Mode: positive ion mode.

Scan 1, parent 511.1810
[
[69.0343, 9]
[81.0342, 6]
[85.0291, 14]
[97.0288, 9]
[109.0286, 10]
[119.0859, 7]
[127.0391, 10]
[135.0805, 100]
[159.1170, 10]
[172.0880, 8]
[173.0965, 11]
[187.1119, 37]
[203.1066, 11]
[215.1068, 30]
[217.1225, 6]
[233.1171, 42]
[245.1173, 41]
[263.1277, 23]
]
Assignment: Best ion formula, uncertain: C24H31O12+. CE 27.5.
Peak formulas, by exact mass: 263.1277: C15H19O4+; 245.1173: C15H17O3+; 233.1171: C14H17O3+; 217.1225: C14H17O2+; 215.1068: C14H15O2+; 203.1066: C13H15O2+; 187.1119: C13H15O+; 173.0965: C12H13O+; 159.1170: C12H15+; 135.0805: C9H11O+; 127.0391: C6H7O3+; 119.0859: C9H11+; 109.0286: C6H5O2+; 97.0288: C5H5O2+; 85.0291: C4H5O2+; 81.0342: C5H5O+; 69.0343: C4H5O+

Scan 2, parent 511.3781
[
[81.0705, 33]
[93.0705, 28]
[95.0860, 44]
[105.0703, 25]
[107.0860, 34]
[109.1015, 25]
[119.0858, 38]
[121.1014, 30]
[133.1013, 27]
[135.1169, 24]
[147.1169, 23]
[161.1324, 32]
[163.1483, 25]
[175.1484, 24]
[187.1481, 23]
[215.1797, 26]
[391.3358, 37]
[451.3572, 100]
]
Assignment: The ion is C33H51O4+. CE 27.5.
Peak formulas, by exact mass: 451.3572: C31H47O2+; 391.3358: C29H43+; 215.1797: C16H23+; 187.1481: C14H19+; 175.1484: C13H19+; 163.1483: C12H19+; 161.1324: C12H17+; 147.1169: C11H15+; 135.1169: C10H15+; 133.1013: C10H13+; 121.1014: C9H13+; 119.0858: C9H11+; 109.1015: C8H13+; 107.0860: C8H11+; 105.0703: C8H9+; 95.0860: C7H11+; 93.0705: C7H9+; 81.0705: C6H9+

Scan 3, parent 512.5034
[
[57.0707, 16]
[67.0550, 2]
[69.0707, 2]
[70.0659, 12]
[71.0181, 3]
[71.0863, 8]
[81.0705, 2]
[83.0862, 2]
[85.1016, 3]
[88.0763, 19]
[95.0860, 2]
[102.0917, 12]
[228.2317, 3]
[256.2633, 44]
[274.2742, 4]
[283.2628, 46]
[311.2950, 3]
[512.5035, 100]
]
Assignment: The ion is C32H66NO3+. CE 27.5.
Peak formulas, by exact mass: 512.5035: C32H66NO3+ (precursor); 311.2950: C20H39O2+; 283.2628: C18H35O2+; 274.2742: C16H36NO2+; 256.2633: C16H34NO+; 228.2317: C14H30NO+; 102.0917: C5H12NO+; 95.0860: C7H11+; 88.0763: C4H10NO+; 85.1016: C6H13+; 83.0862: C6H11+; 81.0705: C6H9+; 71.0863: C5H11+; 70.0659: C4H8N+; 67.0550: C5H7+; 57.0707: C4H9+

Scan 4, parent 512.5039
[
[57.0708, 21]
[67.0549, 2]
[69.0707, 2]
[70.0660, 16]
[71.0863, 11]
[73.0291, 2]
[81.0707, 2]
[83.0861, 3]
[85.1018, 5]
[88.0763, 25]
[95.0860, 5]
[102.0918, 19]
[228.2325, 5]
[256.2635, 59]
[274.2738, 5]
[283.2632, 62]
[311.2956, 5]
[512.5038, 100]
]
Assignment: The ion is C32H66NO3+. CE 27.5.
Peak formulas, by exact mass: 512.5038: C32H66NO3+ (precursor); 311.2956: C20H39O2+; 283.2632: C18H35O2+; 274.2738: C16H36NO2+; 256.2635: C16H34NO+; 228.2325: C14H30NO+; 102.0918: C5H12NO+; 95.0860: C7H11+; 88.0763: C4H10NO+; 85.1018: C6H13+; 83.0861: C6H11+; 71.0863: C5H11+; 70.0660: C4H8N+; 57.0708: C4H9+

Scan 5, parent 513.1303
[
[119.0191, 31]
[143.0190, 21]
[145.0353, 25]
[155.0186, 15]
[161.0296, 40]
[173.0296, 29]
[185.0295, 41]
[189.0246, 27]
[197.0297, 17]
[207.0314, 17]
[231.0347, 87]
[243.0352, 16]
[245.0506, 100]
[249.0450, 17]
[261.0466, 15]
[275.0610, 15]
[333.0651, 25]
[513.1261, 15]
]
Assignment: Unknown. CE 27.5.

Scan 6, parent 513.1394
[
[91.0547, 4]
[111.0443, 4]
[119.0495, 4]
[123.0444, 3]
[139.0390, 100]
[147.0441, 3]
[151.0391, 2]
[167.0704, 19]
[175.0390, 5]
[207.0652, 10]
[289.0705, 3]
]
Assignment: Best ion formula, uncertain: C26H25O11+. CE 27.5.
Peak formulas, by exact mass: 207.0652: C11H11O4+; 175.0390: C10H7O3+; 167.0704: C9H11O3+; 139.0390: C7H7O3+; 119.0495: C8H7O+; 111.0443: C6H7O2+

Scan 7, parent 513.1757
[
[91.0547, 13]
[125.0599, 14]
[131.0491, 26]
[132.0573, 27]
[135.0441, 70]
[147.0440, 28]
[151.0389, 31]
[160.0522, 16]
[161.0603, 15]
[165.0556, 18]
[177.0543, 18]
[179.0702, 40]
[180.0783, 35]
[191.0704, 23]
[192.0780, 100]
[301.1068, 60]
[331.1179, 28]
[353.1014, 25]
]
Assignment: Best ion formula, uncertain: C27H29O10+. CE 27.5.
Peak formulas, by exact mass: 353.1014: C20H17O6+; 331.1179: C18H19O6+; 301.1068: C17H17O5+; 192.0780: C11H12O3+•; 191.0704: C11H11O3+; 180.0783: C10H12O3+•; 179.0702: C10H11O3+; 177.0543: C10H9O3+; 165.0556: C9H9O3+; 161.0603: C10H9O2+; 160.0522: C10H8O2+•; 151.0389: C8H7O3+; 147.0440: C9H7O2+; 135.0441: C8H7O2+; 132.0573: C9H8O+•; 131.0491: C9H7O+; 125.0599: C7H9O2+; 91.0547: C7H7+

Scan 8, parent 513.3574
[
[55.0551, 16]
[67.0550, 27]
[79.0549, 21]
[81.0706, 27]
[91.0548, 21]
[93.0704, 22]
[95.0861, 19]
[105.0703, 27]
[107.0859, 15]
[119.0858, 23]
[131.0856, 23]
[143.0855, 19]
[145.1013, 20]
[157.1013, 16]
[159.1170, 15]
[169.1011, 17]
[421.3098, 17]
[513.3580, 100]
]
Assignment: The ion is C32H49O5+. CE 27.5.
Peak formulas, by exact mass: 513.3580: C32H49O5+ (precursor); 421.3098: C29H41O2+; 169.1011: C13H13+; 159.1170: C12H15+; 157.1013: C12H13+; 145.1013: C11H13+; 143.0855: C11H11+; 131.0856: C10H11+; 119.0858: C9H11+; 107.0859: C8H11+; 105.0703: C8H9+; 95.0861: C7H11+; 93.0704: C7H9+; 91.0548: C7H7+; 81.0706: C6H9+; 79.0549: C6H7+; 67.0550: C5H7+; 55.0551: C4H7+

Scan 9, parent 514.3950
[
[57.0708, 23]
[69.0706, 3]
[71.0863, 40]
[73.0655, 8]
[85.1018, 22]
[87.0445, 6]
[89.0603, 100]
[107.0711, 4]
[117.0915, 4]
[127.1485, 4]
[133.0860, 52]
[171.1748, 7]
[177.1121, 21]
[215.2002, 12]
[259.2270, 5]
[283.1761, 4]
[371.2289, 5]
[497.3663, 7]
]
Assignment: C25H56NO9+; most likely C25H52O9 as [M+NH4]+. No structure assigned. Class: Organooxygen compounds. CE 27.5.
Chance of each structure for C25H52O9 [M+NH4]+: CCCCCCCCCOCCOCCOCCOCCOCCOCCOCCOCCO (0.46); CC(C)CCCCCCOCCOCCOCCOCCOCCOCCOCCOCCO (in silico) (0.03); not listed (0.51)
Peak formulas, by exact mass: 371.2289: C16H35O9+; 259.2270: C15H31O3+; 215.2002: C13H27O2+; 177.1121: C8H17O4+; 171.1748: C11H23O+; 133.0860: C6H13O3+; 117.0915: C6H13O2+; 89.0603: C4H9O2+; 87.0445: C4H7O2+; 85.1018: C6H13+; 73.0655: C4H9O+; 71.0863: C5H11+; 57.0708: C4H9+

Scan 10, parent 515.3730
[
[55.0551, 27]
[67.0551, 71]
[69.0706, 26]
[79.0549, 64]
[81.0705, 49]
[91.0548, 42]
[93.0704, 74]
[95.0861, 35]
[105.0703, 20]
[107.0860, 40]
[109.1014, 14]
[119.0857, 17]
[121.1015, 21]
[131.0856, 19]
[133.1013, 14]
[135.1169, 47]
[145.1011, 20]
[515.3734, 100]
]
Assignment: The ion is C32H51O5+. CE 27.5.
Peak formulas, by exact mass: 515.3734: C32H51O5+ (precursor); 145.1011: C11H13+; 135.1169: C10H15+; 133.1013: C10H13+; 131.0856: C10H11+; 121.1015: C9H13+; 119.0857: C9H11+; 109.1014: C8H13+; 107.0860: C8H11+; 105.0703: C8H9+; 95.0861: C7H11+; 93.0704: C7H9+; 91.0548: C7H7+; 81.0705: C6H9+; 79.0549: C6H7+; 69.0706: C5H9+; 67.0551: C5H7+; 55.0551: C4H7+

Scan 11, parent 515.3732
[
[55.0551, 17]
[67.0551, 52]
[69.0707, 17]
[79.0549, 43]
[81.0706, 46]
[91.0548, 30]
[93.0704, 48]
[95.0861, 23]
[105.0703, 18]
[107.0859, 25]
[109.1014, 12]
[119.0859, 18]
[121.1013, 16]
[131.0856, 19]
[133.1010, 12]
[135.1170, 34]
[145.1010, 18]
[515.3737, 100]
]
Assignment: The ion is C32H51O5+. CE 27.5.
Peak formulas, by exact mass: 515.3737: C32H51O5+ (precursor); 145.1010: C11H13+; 135.1170: C10H15+; 133.1010: C10H13+; 131.0856: C10H11+; 121.1013: C9H13+; 119.0859: C9H11+; 109.1014: C8H13+; 107.0859: C8H11+; 105.0703: C8H9+; 95.0861: C7H11+; 93.0704: C7H9+; 91.0548: C7H7+; 81.0706: C6H9+; 79.0549: C6H7+; 69.0707: C5H9+; 67.0551: C5H7+; 55.0551: C4H7+

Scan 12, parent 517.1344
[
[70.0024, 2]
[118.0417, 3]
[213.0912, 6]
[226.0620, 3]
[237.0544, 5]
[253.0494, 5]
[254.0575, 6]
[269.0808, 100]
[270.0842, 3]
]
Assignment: [M+H]+, C25H24O12, COc1ccc(-c2coc3cc(OC4OC(COC(=O)CC(=O)O)C(O)C(O)C4O)ccc3c2=O)cc1, 6'-Malonyl Ononin [level 2] No standard was run, so an isomer is possible. Compound class: Isoflavonoids. CE 27.5.
Peak formulas, by exact mass: 269.0808: C16H13O4+; 253.0494: C15H9O4+; 237.0544: C15H9O3+; 213.0912: C14H13O2+

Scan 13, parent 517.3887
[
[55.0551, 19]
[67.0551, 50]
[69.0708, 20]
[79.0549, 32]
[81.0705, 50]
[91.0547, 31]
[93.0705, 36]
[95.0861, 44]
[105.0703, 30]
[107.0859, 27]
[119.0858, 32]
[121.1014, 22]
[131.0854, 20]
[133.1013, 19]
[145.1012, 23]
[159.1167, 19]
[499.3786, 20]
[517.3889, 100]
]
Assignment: The ion is C32H53O5+. CE 27.5.
Peak formulas, by exact mass: 517.3889: C32H53O5+ (precursor); 499.3786: C32H51O4+; 159.1167: C12H15+; 145.1012: C11H13+; 133.1013: C10H13+; 131.0854: C10H11+; 121.1014: C9H13+; 119.0858: C9H11+; 107.0859: C8H11+; 105.0703: C8H9+; 95.0861: C7H11+; 93.0705: C7H9+; 91.0547: C7H7+; 81.0705: C6H9+; 79.0549: C6H7+; 69.0708: C5H9+; 67.0551: C5H7+; 55.0551: C4H7+

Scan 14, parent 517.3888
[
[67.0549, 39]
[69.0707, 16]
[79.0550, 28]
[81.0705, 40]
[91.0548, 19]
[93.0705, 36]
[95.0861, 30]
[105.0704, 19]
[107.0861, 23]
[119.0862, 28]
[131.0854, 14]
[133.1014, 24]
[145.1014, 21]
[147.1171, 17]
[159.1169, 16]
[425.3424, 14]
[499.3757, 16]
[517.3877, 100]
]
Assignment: The ion is C32H53O5+. CE 27.5.
Peak formulas, by exact mass: 517.3877: C32H53O5+ (precursor); 425.3424: C29H45O2+; 159.1169: C12H15+; 147.1171: C11H15+; 145.1014: C11H13+; 133.1014: C10H13+; 131.0854: C10H11+; 119.0862: C9H11+; 107.0861: C8H11+; 105.0704: C8H9+; 95.0861: C7H11+; 93.0705: C7H9+; 91.0548: C7H7+; 81.0705: C6H9+; 79.0550: C6H7+; 69.0707: C5H9+; 67.0549: C5H7+

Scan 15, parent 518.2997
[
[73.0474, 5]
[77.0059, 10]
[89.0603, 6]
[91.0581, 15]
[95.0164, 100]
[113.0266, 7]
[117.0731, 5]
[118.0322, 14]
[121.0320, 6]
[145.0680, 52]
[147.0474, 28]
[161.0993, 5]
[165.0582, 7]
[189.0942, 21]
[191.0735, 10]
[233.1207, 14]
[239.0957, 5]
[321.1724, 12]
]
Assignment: Not annotated. CE 27.5.

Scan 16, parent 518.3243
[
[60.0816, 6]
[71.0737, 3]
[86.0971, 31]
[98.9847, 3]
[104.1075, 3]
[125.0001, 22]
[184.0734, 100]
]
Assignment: Level 3: LPC 18:3 | C26H48NO7P | [M+H]+. Double-bond position and branching are not determined. CE 27.5.
Peak formulas, by exact mass: 184.0734: C5H15NO4P+; 125.0001: C2H6O4P+; 86.0971: C5H12N+; 60.0816: C3H10N+

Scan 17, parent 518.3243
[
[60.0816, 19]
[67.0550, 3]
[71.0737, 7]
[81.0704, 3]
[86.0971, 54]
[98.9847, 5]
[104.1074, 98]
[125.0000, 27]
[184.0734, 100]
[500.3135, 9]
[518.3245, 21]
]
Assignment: Lipid: LPC 18:3 (C26H48NO7P, [M+H]+). Double-bond position and branching are not determined. CE 27.5.
Peak formulas, by exact mass: 518.3245: C26H49NO7P+ (precursor); 500.3135: C26H47NO6P+; 184.0734: C5H15NO4P+; 125.0000: C2H6O4P+; 104.1074: C5H14NO+; 98.9847: H4O4P+; 86.0971: C5H12N+; 60.0816: C3H10N+

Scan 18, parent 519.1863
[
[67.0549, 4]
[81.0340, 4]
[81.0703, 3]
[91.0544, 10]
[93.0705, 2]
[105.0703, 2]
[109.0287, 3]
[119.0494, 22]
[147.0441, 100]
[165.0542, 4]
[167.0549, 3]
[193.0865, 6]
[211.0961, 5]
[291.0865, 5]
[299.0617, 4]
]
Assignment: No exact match. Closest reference: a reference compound, C=C1C(O)CC2C(C(=O)O)=COC(OC3OC(COC(=O)C=Cc4ccc(O)cc4)C(O)C(O)C3O)C12 ([M+H]+ 521.1654), shifted by -1.9793 (+CH2 -O). So [M+H]+ of C26H30O11. The formula is firmer than the structure. CE 27.5.
Peak formulas, by exact mass: 291.0865: C15H15O6+; 193.0865: C11H13O3+; 165.0542: C9H9O3+; 147.0441: C9H7O2+; 119.0494: C8H7O+; 109.0287: C6H5O2+; 105.0703: C8H9+; 91.0544: C7H7+; 81.0340: C5H5O+

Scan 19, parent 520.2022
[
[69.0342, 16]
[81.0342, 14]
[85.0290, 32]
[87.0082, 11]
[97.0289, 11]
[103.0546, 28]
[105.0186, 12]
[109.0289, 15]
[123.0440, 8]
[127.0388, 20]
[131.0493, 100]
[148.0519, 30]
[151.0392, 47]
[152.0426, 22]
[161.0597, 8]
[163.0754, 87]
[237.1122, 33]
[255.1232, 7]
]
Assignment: C22H34NO13+; most likely C22H30O13 as [M+NH4]+. No structure assigned. CE 27.5.
Chance of each structure for C22H30O13 [M+NH4]+: COc1cc(C=CCO)ccc1OC(CO)COC1OC(COC(=O)CC(=O)O)C(O)C(O)C1O (in silico) (0.15); not listed (0.85)
Peak formulas, by exact mass: 255.1232: C13H19O5+; 237.1122: C13H17O4+; 163.0754: C10H11O2+; 161.0597: C10H9O2+; 151.0392: C8H7O3+; 148.0519: C9H8O2+•; 131.0493: C9H7O+; 127.0388: C6H7O3+; 123.0440: C7H7O2+; 109.0289: C6H5O2+; 105.0186: C3H5O4+; 103.0546: C8H7+; 97.0289: C5H5O2+; 87.0082: C3H3O3+; 85.0290: C4H5O2+; 81.0342: C5H5O+; 69.0342: C4H5O+

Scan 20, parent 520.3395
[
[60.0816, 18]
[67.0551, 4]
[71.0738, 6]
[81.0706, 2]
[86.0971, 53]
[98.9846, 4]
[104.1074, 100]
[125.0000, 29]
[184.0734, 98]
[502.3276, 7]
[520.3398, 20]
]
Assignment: lysophosphatidylcholine; LPC 18:2; C26H50NO7P; [M+H]+. CE 27.5.
Peak formulas, by exact mass: 520.3398: C26H51NO7P+ (precursor); 184.0734: C5H15NO4P+; 125.0000: C2H6O4P+; 104.1074: C5H14NO+; 98.9846: H4O4P+; 86.0971: C5H12N+; 60.0816: C3H10N+

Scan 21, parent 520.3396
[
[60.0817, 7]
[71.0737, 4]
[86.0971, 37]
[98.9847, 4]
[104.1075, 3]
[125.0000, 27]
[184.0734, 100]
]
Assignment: Fragments are those of a lysophosphatidylcholine. Mass fits LPC 18:2, C26H50NO7P, as [M+H]+. CE 27.5.
Peak formulas, by exact mass: 184.0734: C5H15NO4P+; 125.0000: C2H6O4P+; 86.0971: C5H12N+; 60.0817: C3H10N+

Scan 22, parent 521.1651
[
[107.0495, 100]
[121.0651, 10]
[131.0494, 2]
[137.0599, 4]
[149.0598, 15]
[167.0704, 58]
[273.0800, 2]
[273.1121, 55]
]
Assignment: The ion is C25H29O12+. CE 27.5.
Peak formulas, by exact mass: 273.1121: C16H17O4+; 167.0704: C9H11O3+; 149.0598: C9H9O2+; 137.0599: C8H9O2+; 121.0651: C8H9O+; 107.0495: C7H7O+

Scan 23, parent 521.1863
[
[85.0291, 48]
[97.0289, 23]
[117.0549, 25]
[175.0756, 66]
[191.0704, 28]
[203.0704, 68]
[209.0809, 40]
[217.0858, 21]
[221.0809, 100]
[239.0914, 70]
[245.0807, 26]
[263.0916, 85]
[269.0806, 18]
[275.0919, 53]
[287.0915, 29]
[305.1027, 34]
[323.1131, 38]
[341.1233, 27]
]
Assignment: C22H33O14+; most likely C22H32O14 as [M+H]+. No structure assigned. Class: Organooxygen compounds. CE 27.5.
Peak formulas, by exact mass: 341.1233: C16H21O8+; 323.1131: C16H19O7+; 275.0919: C15H15O5+; 269.0806: C16H13O4+; 263.0916: C14H15O5+; 245.0807: C14H13O4+; 239.0914: C12H15O5+; 221.0809: C12H13O4+; 217.0858: C13H13O3+; 209.0809: C11H13O4+; 203.0704: C12H11O3+; 191.0704: C11H11O3+; 175.0756: C11H11O2+; 117.0549: C5H9O3+; 97.0289: C5H5O2+; 85.0291: C4H5O2+

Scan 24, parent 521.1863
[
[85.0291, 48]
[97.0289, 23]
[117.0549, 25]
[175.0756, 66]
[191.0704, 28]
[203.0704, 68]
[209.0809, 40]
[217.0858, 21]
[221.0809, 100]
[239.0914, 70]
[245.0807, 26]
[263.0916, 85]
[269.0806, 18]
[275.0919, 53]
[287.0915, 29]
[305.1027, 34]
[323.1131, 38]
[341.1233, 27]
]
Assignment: C22H33O14+; most likely C22H32O14 as [M+H]+. No structure assigned. Class: Organooxygen compounds. CE 27.5.
Peak formulas, by exact mass: 341.1233: C16H21O8+; 323.1131: C16H19O7+; 275.0919: C15H15O5+; 269.0806: C16H13O4+; 263.0916: C14H15O5+; 245.0807: C14H13O4+; 239.0914: C12H15O5+; 221.0809: C12H13O4+; 217.0858: C13H13O3+; 209.0809: C11H13O4+; 203.0704: C12H11O3+; 191.0704: C11H11O3+; 175.0756: C11H11O2+; 117.0549: C5H9O3+; 97.0289: C5H5O2+; 85.0291: C4H5O2+

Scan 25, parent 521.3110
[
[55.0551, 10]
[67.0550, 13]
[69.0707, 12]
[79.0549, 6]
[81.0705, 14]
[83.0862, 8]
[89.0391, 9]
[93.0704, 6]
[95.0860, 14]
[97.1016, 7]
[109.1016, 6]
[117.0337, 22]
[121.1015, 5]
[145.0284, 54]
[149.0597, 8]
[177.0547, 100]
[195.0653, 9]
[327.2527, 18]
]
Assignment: The ion is C29H45O8+. Class: Cinnamic acids and derivatives. CE 27.5.
Peak formulas, by exact mass: 327.2527: C19H35O4+; 195.0653: C10H11O4+; 177.0547: C10H9O3+; 149.0597: C9H9O2+; 145.0284: C9H5O2+; 121.1015: C9H13+; 117.0337: C8H5O+; 109.1016: C8H13+; 97.1016: C7H13+; 95.0860: C7H11+; 93.0704: C7H9+; 89.0391: C7H5+; 83.0862: C6H11+; 81.0705: C6H9+; 79.0549: C6H7+; 69.0707: C5H9+; 67.0550: C5H7+; 55.0551: C4H7+

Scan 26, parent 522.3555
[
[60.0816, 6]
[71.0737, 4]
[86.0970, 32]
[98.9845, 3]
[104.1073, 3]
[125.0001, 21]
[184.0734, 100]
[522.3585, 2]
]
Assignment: Level 3: LPC 18:1 | C26H52NO7P | [M+H]+. CE 27.5.
Peak formulas, by exact mass: 522.3585: C26H53NO7P+ (precursor); 184.0734: C5H15NO4P+; 125.0001: C2H6O4P+; 86.0970: C5H12N+; 60.0816: C3H10N+

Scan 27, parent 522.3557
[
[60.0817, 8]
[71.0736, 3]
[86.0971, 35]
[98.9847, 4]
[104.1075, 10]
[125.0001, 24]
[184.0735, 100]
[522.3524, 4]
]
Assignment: Level 3: LPC 18:1 | C26H52NO7P | [M+H]+. CE 27.5.
Peak formulas, by exact mass: 522.3524: C26H53NO7P+ (precursor); 184.0735: C5H15NO4P+; 125.0001: C2H6O4P+; 104.1075: C5H14NO+; 86.0971: C5H12N+; 60.0817: C3H10N+

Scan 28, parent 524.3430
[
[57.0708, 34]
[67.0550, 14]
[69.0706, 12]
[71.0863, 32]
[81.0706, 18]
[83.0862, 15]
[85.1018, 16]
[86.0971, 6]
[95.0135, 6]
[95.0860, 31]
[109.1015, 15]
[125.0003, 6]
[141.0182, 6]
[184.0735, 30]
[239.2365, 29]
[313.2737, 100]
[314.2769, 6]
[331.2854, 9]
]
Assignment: C25H50NO10+; most likely C25H46O10 as [M+NH4]+. No structure assigned. Class: Fatty Acyls. CE 27.5.
Chance of each structure for C25H46O10 [M+NH4]+: CCCCCCCCCCCCCCCC(=O)OCC(O)COC1OC(C(=O)O)C(O)C(O)C1O (in silico) (0.16); CCCCCCCCCCCCCCCC(=O)OCC(CO)OC1OC(C(=O)O)C(O)C(O)C1O (in silico) (0.05); not listed (0.79)
Peak formulas, by exact mass: 331.2854: C19H39O4+; 313.2737: C19H37O3+; 239.2365: C16H31O+; 184.0735: C9H12O4+•; 141.0182: C6H5O4+; 109.1015: C8H13+; 95.0860: C7H11+; 95.0135: C5H3O2+; 85.1018: C6H13+; 83.0862: C6H11+; 81.0706: C6H9+; 71.0863: C5H11+; 69.0706: C5H9+; 67.0550: C5H7+; 57.0708: C4H9+

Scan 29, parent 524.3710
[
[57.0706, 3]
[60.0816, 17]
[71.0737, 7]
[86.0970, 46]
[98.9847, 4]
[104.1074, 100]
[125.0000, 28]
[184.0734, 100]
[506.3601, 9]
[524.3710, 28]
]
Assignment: Level 3: LPC 18:0 | C26H54NO7P | [M+H]+. CE 27.5.
Peak formulas, by exact mass: 524.3710: C26H55NO7P+ (precursor); 506.3601: C26H53NO6P+; 184.0734: C5H15NO4P+; 125.0000: C2H6O4P+; 104.1074: C5H14NO+; 86.0970: C5H12N+; 60.0816: C3H10N+

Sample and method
Source given for the study: Indigofera bungeana
MS platform: Q Exactive
Study: Reference metabolome of Indigofera bungeana, several tissues, redundant spectra removed
